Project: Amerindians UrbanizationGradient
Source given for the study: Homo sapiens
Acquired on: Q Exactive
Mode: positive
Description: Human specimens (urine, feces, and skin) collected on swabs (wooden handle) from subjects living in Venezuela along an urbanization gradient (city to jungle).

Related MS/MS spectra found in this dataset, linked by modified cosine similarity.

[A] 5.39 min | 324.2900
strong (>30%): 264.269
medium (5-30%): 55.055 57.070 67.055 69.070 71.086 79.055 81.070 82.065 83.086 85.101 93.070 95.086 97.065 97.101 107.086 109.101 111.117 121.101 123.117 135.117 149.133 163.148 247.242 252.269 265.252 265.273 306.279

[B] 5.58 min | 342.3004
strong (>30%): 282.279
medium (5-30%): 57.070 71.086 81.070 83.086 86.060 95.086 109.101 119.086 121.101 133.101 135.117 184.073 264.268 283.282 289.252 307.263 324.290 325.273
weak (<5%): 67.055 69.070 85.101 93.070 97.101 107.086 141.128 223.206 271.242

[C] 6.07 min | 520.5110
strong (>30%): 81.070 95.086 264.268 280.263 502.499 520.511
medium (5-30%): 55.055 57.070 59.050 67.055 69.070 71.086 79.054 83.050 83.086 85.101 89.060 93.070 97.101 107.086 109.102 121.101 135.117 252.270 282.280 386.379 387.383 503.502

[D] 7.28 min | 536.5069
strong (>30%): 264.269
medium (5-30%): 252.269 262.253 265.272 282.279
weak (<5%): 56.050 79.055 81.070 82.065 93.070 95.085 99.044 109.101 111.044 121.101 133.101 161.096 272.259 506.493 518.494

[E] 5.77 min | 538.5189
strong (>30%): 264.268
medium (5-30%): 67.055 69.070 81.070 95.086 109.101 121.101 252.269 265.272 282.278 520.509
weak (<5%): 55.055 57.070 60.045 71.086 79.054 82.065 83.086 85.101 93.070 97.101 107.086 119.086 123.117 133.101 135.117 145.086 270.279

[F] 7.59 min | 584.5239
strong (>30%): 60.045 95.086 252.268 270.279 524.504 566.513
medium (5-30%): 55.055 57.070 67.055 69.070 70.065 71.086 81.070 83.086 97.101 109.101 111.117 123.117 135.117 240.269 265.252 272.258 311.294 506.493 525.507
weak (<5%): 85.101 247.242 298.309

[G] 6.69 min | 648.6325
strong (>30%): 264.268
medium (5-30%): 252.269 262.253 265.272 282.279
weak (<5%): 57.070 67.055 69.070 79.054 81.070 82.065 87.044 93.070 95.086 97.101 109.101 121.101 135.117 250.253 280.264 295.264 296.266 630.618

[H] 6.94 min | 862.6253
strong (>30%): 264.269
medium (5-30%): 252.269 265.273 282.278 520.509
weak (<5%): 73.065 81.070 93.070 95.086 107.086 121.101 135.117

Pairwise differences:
G = D +C8H16 (112.126)
E = D +H2 (2.012)
H = D +C12H22O10 (326.118)
E = A +C14H30O (214.229)
E = C +H2O (18.008)
B = A +H2O (18.010)
F = A +C15H32O3 (260.234)

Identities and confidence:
G: [M+H]+ of Cer 42:2;O2, C42H81NO3.
D: Level 3: Cer 18:1;O2/16:1 | C34H65NO3 | [M+H]+.
E: Fragments are those of a ceramide. Mass fits Cer 18:1;O2/16:0, C34H67NO3, as [M+H]+.
H: Tentative: Hex2Cer 18:1;O2/16:0 (C46H87NO13, [M+H]+).
A: Fragment formulas: 264.269 C18H34N+, 57.070 C4H9+. The ion is C20H38NO2+. Likely class: Sphingolipids.
C: Main product ions: 502.499 C34H64NO+, 280.263 C18H34NO+, 264.268 C18H34N+. ceramide; Cer 18:1;O2/16:0; C34H67NO3; [M+H-H2O]+.
B: The ion is C20H40NO3+.
F: The ion is C35H70NO5+.
